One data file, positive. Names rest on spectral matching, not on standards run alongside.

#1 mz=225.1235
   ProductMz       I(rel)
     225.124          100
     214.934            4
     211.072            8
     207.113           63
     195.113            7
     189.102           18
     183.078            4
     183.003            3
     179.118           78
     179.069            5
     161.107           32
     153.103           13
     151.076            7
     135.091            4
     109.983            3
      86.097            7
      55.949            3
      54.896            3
Ion formula C11H17N2O3+; adduct and structure open. tR 122 s.

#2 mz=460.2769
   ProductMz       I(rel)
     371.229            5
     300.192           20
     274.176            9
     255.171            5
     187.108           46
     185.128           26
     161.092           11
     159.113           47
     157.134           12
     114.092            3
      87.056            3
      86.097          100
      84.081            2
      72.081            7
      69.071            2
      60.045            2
Likely formula C20H37N5O7 ([M+H]+, ion C20H38N5O7+). Likely class: Carboxylic acids and derivatives. tR 124 s.
Possible structures for C20H37N5O7 [M+H]+ (probability): CCC(C)C(NC(=O)C(NC(=O)C(N)CO)C(C)C)C(=O)NC(C)C(=O)NC(C)C(=O)O (in silico) 0.11; none of these 0.89

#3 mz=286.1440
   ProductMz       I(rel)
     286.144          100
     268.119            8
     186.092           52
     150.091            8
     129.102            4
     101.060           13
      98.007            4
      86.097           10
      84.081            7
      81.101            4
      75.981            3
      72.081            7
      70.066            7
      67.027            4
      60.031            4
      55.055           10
Ion formula C17H20NO3+; adduct and structure open. tR 124 s.

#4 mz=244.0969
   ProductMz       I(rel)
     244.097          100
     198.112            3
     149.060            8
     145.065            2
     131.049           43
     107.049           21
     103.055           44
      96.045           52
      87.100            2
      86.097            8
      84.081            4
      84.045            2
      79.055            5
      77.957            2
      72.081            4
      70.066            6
Ion formula C14H14NO3+; adduct and structure open. tR 125 s.
Possible structures for C14H14NO3 [M]+ (probability): 2-(3-hydroxypyridin-1-ium-1-yl)-3-phenylpropanoate, O=C(O)C(Cc1ccccc1)[n+]1cccc(O)c1 0.30; none of these 0.70

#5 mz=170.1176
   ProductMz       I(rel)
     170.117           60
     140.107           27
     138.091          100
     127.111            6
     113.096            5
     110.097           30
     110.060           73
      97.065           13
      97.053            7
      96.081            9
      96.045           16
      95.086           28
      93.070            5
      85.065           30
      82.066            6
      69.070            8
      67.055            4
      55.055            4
Ion formula C9H16NO2+; adduct and structure open. tR 125 s.

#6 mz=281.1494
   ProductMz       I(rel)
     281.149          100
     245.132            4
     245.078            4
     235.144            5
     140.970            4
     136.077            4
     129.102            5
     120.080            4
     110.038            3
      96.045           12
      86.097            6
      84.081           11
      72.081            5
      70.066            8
Ion formula C14H21N2O4+; adduct and structure open. tR 127 s.
Possible structures for C14H20N2O4 [M+H]+ (probability): 2-(5-aminopentanoylamino)-3-(4-hydroxyphenyl)propanoic acid, NCCCCC(=O)NC(Cc1ccc(O)cc1)C(=O)O 0.13; O=C(O)C1CCCN1C(=O)C1CCCN1C(=O)C1CC1 0.06; Val-Tyr, CC(C)C(N)C(=O)NC(Cc1ccc(O)cc1)C(=O)O 0.04; 3-methyl-2-(4-pyridin-3-yloxybutanoylamino)butanoic acid, CC(C)C(NC(=O)CCCOc1cccnc1)C(=O)O 0.04; Tyrosyl-Valine, CC(C)C(NC(=O)C(N)Cc1ccc(O)cc1)C(=O)O 0.03; none of these 0.70

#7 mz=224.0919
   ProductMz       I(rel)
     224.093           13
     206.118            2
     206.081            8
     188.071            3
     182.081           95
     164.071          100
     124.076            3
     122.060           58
Likely formula C11H13NO4 ([M+H]+, ion C11H14NO4+). tR 130 s.
Possible structures for C11H13NO4 [M+H]+ (probability): 3-(3-acetamido-4-hydroxyphenyl)propanoic acid, CC(=O)Nc1cc(CCC(=O)O)ccc1O 0.26; none of these 0.74

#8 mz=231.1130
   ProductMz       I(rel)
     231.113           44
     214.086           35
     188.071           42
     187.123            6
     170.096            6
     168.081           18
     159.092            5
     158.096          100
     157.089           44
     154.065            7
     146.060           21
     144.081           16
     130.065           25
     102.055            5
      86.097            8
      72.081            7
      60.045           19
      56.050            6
Putatively Tetrahydroharman-3-carboxylic acid (C13H14N2O2, [M+H]+): CC1NC(C(=O)O)Cc2c1[nH]c1ccccc21 A positional isomer or stereoisomer could give the same spectrum. tR 131 s.

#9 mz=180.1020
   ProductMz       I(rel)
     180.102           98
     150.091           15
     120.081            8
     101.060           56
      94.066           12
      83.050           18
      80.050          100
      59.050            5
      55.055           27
Ion formula C10H14NO2+; adduct and structure open. tR 132 s.
Possible structures for C10H14NO2 [M]+ (probability): carboxybutylpyridinium, O=C(O)CCCC[n+]1ccccc1 0.29; none of these 0.71

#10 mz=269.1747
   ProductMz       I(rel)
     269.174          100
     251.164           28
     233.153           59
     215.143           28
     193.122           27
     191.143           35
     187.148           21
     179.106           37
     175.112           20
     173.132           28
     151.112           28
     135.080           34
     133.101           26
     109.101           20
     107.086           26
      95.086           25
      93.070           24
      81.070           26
Likely formula C15H24O4 ([M+H]+, ion C15H25O4+). tR 135 s.
Possible structures for C15H24O4 [M+H]+ (probability): Deoxydihydro-artemisinin, CC1CCC2C(C)C(O)OC3OC4(C)CCC1C32O4 0.10; CC1CCC2C(C)COC3OC4(C)CCC1C32OO4 0.03; none of these 0.87

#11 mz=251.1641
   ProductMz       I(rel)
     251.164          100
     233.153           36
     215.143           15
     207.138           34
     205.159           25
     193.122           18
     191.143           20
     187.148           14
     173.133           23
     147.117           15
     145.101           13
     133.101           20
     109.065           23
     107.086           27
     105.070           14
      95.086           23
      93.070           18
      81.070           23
Ion formula C15H23O3+; adduct and structure open. Co-elutes with scan 10, which gives this ion as a fragment: possibly formed in the source. tR 135 s.

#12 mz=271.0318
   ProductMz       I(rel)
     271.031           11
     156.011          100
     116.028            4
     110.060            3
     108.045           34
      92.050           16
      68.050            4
[M+H]+, C9H10N4O2S2, Cc1nnc(NS(=O)(=O)c2ccc(N)cc2)s1, sulfamethizole [level 2]. tR 140 s.

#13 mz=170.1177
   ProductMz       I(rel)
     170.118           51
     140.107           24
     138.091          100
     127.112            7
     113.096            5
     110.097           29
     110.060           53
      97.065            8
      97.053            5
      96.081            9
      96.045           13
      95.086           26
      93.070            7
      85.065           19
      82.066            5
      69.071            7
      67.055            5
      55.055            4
Ion formula C9H16NO2+; adduct and structure open. tR 146 s.

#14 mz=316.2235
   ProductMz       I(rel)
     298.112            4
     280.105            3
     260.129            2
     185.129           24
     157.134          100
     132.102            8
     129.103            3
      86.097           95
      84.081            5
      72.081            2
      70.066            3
Likely formula C15H29N3O4 ([M+H]+, ion C15H30N3O4+). tR 148 s.
Possible structures for C15H29N3O4 [M+H]+ (probability): Ala-Ile-Ile, CCC(C)C(NC(=O)C(NC(=O)C(C)N)C(C)CC)C(=O)O 0.08; Ala-Ile-Leu, CCC(C)C(NC(=O)C(C)N)C(=O)NC(CC(C)C)C(=O)O 0.06; Ala-Leu-Ile, CCC(C)C(NC(=O)C(CC(C)C)NC(=O)C(C)N)C(=O)O 0.05; Ala-Leu-Leu, CC(C)CC(NC(=O)C(CC(C)C)NC(=O)C(C)N)C(=O)O 0.03; none of these 0.78

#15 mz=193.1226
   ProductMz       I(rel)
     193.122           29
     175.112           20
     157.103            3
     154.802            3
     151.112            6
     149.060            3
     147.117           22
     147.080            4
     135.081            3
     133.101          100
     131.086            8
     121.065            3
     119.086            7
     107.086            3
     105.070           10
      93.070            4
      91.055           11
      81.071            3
Ion formula C12H17O2+; adduct and structure open. tR 149 s.

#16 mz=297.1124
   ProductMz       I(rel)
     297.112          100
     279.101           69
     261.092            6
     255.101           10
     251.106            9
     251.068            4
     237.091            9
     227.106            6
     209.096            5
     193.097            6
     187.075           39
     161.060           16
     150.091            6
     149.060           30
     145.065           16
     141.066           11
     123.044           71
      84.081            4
Ion formula C18H17O4+; adduct and structure open. tR 149 s.

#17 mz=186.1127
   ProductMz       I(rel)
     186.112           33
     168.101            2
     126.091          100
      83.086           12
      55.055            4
Ion formula C9H16NO3+; adduct and structure open. tR 150 s.

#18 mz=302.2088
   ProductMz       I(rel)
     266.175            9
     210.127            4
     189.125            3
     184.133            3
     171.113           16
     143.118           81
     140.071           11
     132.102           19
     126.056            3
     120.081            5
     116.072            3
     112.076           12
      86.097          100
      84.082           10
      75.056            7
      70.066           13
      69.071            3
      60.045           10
Likely formula C14H27N3O4 ([M+H]+, ion C14H28N3O4+). tR 151 s.
Possible structures for C14H27N3O4 [M+H]+ (probability): Gly-Ile-Ile, CCC(C)C(NC(=O)C(NC(=O)CN)C(C)CC)C(=O)O 0.17; Gly-Leu-Ile, CCC(C)C(NC(=O)C(CC(C)C)NC(=O)CN)C(=O)O 0.05; Gly-Ile-Leu, CCC(C)C(NC(=O)CN)C(=O)NC(CC(C)C)C(=O)O 0.04; none of these 0.74

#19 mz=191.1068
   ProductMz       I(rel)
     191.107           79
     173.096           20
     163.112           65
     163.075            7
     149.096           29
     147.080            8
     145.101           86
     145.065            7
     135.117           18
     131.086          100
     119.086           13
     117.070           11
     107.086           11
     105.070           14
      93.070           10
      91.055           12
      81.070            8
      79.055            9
Ion formula C12H15O2+; adduct and structure open. tR 152 s.

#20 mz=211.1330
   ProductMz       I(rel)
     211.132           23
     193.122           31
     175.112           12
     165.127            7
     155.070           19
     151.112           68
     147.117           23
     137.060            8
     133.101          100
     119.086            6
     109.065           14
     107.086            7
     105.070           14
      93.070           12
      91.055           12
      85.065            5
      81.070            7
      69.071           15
[M+H]+ of Jasmonic acid (C12H18O3); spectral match. CCC=CCC1C(=O)CCC1CC(=O)O A positional isomer or stereoisomer could give the same spectrum. tR 152 s.

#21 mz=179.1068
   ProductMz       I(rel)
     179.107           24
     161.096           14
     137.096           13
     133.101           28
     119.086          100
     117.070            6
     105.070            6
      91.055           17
Ion formula C11H15O2+; adduct and structure open. tR 153 s.

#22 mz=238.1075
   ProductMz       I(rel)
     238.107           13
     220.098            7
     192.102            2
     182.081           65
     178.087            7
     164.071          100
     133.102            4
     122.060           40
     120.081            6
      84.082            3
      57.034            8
Likely formula C12H15NO4 ([M+H]+, ion C12H16NO4+). tR 160 s.
Possible structures for C12H15NO4 [M+H]+ (probability): CCC(=O)Nc1cc(CCC(=O)O)ccc1O (in silico) 0.11; none of these 0.89

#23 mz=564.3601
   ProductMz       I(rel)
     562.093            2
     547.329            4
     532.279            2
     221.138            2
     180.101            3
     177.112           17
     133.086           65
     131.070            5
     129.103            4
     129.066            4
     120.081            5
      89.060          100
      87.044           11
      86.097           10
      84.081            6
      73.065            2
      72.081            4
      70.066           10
Ion formula C24H54NO13+; adduct and structure open. Likely class: Organooxygen compounds. tR 164 s.

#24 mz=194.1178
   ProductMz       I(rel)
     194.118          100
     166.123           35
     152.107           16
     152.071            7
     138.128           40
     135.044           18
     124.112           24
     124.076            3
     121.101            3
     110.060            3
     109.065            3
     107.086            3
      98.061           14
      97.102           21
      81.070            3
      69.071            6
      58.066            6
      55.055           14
Ion formula C11H16NO2+; adduct and structure open. tR 167 s.

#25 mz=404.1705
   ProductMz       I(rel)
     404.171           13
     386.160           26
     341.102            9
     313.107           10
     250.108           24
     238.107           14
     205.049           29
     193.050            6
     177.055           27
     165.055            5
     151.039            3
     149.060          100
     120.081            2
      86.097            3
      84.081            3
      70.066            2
Ion formula C21H26NO7+; adduct and structure open. tR 168 s.

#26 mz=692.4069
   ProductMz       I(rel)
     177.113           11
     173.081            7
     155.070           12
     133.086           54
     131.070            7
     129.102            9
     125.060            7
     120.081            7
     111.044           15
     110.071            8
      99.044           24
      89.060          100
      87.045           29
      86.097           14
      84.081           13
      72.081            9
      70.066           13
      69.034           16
Likely formula C30H58O16 ([M+NH4]+, ion C30H62NO16+). tR 170 s.
Possible structures for C30H58O16 [M+NH4]+ (probability): OCCOCCOCCOCCOCCOCCOC1COC2C(OCCOCCOCCOCCOCCOCCO)COC12 (in silico) 0.13; O=C(O)CCCCC(=O)OCCOCCOCCOCCOCCOCCOCCOCCOCCOCCOCCOCCO 0.05; O=C(CCCCC(=O)OCCOCCOCCOCCOCCOCCO)OCCOCCOCCOCCOCCOCCO (in silico) 0.03; none of these 0.79

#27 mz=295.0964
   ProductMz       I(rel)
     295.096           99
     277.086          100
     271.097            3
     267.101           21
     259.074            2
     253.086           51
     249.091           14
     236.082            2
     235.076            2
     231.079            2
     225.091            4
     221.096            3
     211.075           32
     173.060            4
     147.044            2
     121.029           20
Ion formula C18H15O4+; adduct and structure open. tR 173 s.

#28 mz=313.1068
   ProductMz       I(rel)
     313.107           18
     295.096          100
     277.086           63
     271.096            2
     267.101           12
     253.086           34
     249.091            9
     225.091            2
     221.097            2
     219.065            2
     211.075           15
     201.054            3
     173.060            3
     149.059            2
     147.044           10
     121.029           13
Likely formula C18H16O5 ([M+H]+, ion C18H17O5+). tR 173 s.

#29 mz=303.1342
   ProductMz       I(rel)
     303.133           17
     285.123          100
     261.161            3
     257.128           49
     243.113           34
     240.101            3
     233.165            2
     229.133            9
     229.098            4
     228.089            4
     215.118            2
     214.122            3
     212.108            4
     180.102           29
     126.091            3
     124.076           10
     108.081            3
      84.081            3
Likely formula C16H18N2O4 ([M+H]+, ion C16H19N2O4+). tR 175 s.
Possible structures for C16H18N2O4 [M+H]+ (probability): C=CC1=C(C)C(=CC2=C(C)C(CCC(=O)O)C(=O)N2)NC1=O 0.38; C=CC1=C(C)C(=O)NC1=CC1=C(C)C(CCC(=O)O)C(=O)N1 0.35; none of these 0.27

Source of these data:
Species: Homo sapiens
MS platform: Q Exactive
Sample: method: C18 reverse phase, ESI positive, Q Exactive; extract: methanol-water (1:1); time: visit T1; material: feces; treatment: anti-inflammatory diet; clinical group: rheumatoid arthritis
Title: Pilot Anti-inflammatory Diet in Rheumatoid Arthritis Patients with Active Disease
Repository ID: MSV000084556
